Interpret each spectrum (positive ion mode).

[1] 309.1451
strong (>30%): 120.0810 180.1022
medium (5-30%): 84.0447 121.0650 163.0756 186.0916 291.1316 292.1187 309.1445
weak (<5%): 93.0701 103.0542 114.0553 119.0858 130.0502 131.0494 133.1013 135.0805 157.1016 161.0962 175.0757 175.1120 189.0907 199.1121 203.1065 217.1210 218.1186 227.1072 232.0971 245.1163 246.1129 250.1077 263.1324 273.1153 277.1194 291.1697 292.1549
Ion formula C15H21N2O5+; adduct and structure open. Likely class: Carboxylic acids and derivatives. Estimated probability 1.00. RT = 249 s.
Peak assignments: m/z 309.1445 C15H21N2O5+ precursor | m/z 292.1187 C15H18NO5+ loss of NH3 | m/z 232.0971 C13H14NO3+ loss of C2H7NO2 | m/z 186.0916 C12H12NO+ | m/z 180.1022 C10H14NO2+ | m/z 163.0756 C10H11O2+ | m/z 130.0502 C5H8NO3+ | m/z 121.0650 C8H9O+ | m/z 120.0810 C8H10N+ | m/z 84.0447 C4H6NO+

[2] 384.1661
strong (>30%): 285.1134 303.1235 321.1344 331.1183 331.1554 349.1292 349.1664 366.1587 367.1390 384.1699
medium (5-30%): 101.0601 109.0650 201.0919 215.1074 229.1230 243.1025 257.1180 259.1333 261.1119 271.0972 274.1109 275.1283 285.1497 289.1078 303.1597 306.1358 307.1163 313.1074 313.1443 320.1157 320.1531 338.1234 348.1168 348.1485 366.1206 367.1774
Ion C18H26NO8+, likely [M+NH4]+ of C18H22O8; structure open. Estimated probability 0.94. RT = 253 s.
Peak assignments: m/z 384.1699 C18H26NO8+ precursor | m/z 367.1390 C18H23O8+ loss of NH3 | m/z 349.1292 C18H21O7+ loss of H2O + NH3 | m/z 338.1234 C16H20NO7+ loss of C2H6O | m/z 331.1183 C18H19O6+ loss of 2 H2O + NH3 | m/z 321.1344 C17H21O6+ loss of CH5NO2 | m/z 313.1074 C18H17O5+ loss of H9NO3 | m/z 303.1235 C17H19O5+ loss of CH7NO3 | m/z 289.1078 C16H17O5+ loss of C2H9NO3 | m/z 285.1134 C17H17O4+ loss of CH9NO4 | m/z 275.1283 C16H19O4+ | m/z 271.0972 C16H15O4+ | m/z 261.1119 C15H17O4+ | m/z 259.1333 C16H19O3+ | m/z 257.1180 C16H17O3+ | m/z 243.1025 C15H15O3+ | m/z 229.1230 C15H17O2+ | m/z 215.1074 C14H15O2+ | m/z 201.0919 C13H13O2+ | m/z 109.0650 C7H9O+ | m/z 101.0601 C5H9O2+

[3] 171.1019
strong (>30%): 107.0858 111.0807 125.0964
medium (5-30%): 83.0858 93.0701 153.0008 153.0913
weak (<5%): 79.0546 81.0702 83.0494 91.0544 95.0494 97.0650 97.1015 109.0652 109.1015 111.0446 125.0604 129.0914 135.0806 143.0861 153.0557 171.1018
Ion formula C9H15O3+; adduct and structure open. Estimated probability 1.00. RT = 251 s.
Peak assignments: m/z 171.1018 C9H15O3+ precursor | m/z 153.0913 C9H13O2+ loss of H2O | m/z 125.0964 C8H13O+ loss of CH2O2 | m/z 111.0807 C7H11O+ loss of C2H4O2 | m/z 111.0446 C6H7O2+ loss of C3H8O | m/z 107.0858 C8H11+ loss of CH2O2 + H2O | m/z 93.0701 C7H9+ loss of C2H6O3 | m/z 83.0858 C6H11+ loss of C3H4O3

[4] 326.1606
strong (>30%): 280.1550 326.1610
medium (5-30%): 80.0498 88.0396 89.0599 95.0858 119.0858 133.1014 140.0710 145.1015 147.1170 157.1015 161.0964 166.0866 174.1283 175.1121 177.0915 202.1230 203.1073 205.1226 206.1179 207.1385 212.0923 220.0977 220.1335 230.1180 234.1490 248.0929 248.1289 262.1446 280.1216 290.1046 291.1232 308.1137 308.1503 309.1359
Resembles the [M+H]+ spectrum of 3-Pyrrolidineacetic acid, 2-carboxy-4-[(1Z,3E,5R)-5-carboxy-1-methyl-1,3-hexadien-1-yl]-, (2S,3S,4S)- (CC(=CC=CC(C)C(=O)O)C1CNC(C(=O)O)C1CC(=O)O, m/z 312.1442); the precursor differs by +CH2. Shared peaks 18, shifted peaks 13. Ion C16H24NO6+, neutral C16H23NO6. Suggests one more CH2 (methylated form or homolog). The formula is firmer than the structure. RT = 251 s.
Peak assignments: m/z 326.1610 C16H24NO6+ precursor | m/z 308.1503 C16H22NO5+ loss of H2O | m/z 280.1550 C15H22NO4+ loss of CH2O2 | m/z 262.1446 C15H20NO3+ loss of CH2O2 + H2O | m/z 248.1289 C14H18NO3+ loss of C2H6O3 | m/z 234.1490 C14H20NO2+ loss of C2H4O4 | m/z 230.1180 C14H16NO2+ loss of C2H8O4 | m/z 220.1335 C13H18NO2+ | m/z 212.0923 C10H14NO4+ | m/z 207.1385 C13H19O2+ | m/z 206.1179 C12H16NO2+ | m/z 205.1226 C13H17O2+ | m/z 203.1073 C13H15O2+ | m/z 202.1230 C13H16NO+ | m/z 177.0915 C11H13O2+ | m/z 175.1121 C12H15O+ | m/z 174.1283 C12H16N+ | m/z 166.0866 C9H12NO2+ | m/z 161.0964 C11H13O+ | m/z 157.1015 C12H13+ | m/z 147.1170 C11H15+ | m/z 145.1015 C11H13+ | m/z 140.0710 C7H10NO2+ | m/z 133.1014 C10H13+ | m/z 119.0858 C9H11+ | m/z 95.0858 C7H11+ | m/z 88.0396 C3H6NO2+ | m/z 80.0498 C5H6N+

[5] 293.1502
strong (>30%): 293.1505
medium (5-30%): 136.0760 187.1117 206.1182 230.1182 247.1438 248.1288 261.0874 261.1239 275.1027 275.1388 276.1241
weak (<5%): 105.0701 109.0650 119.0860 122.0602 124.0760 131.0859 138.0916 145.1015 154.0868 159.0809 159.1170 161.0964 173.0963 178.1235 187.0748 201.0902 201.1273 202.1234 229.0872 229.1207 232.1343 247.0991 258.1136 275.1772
Ion C15H21N2O4+, likely [M+H]+ of C15H20N2O4; structure open. Estimated probability 0.81. RT = 237 s.
Peak assignments: m/z 293.1505 C15H21N2O4+ precursor | m/z 276.1241 C15H18NO4+ loss of NH3 | m/z 275.1388 C15H19N2O3+ loss of H2O | m/z 261.1239 C14H17N2O3+ loss of CH4O | m/z 258.1136 C15H16NO3+ loss of H2O + NH3 | m/z 248.1288 C14H18NO3+ loss of CH3NO | m/z 247.1438 C14H19N2O2+ loss of CH2O2 | m/z 232.1343 C14H18NO2+ loss of CH3NO2 | m/z 230.1182 C14H16NO2+ loss of CH5NO2 | m/z 229.0872 C14H13O3+ loss of CH8N2O | m/z 206.1182 C12H16NO2+ loss of C3H5NO2 | m/z 202.1234 C13H16NO+ loss of C2H5NO3 | m/z 201.1273 C14H17O+ loss of CH4N2O3 | m/z 187.1117 C13H15O+ | m/z 187.0748 C12H11O2+ | m/z 178.1235 C11H16NO+ | m/z 173.0963 C12H13O+ | m/z 161.0964 C11H13O+ | m/z 159.1170 C12H15+ | m/z 159.0809 C11H11O+ | m/z 154.0868 C8H12NO2+ | m/z 145.1015 C11H13+ | m/z 138.0916 C8H12NO+ | m/z 136.0760 C8H10NO+ | m/z 131.0859 C10H11+ | m/z 124.0760 C7H10NO+ | m/z 122.0602 C7H8NO+ | m/z 119.0860 C9H11+ | m/z 109.0650 C7H9O+ | m/z 105.0701 C8H9+

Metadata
Source given for the study: environmental samples
Instrument: Q Exactive
Preparation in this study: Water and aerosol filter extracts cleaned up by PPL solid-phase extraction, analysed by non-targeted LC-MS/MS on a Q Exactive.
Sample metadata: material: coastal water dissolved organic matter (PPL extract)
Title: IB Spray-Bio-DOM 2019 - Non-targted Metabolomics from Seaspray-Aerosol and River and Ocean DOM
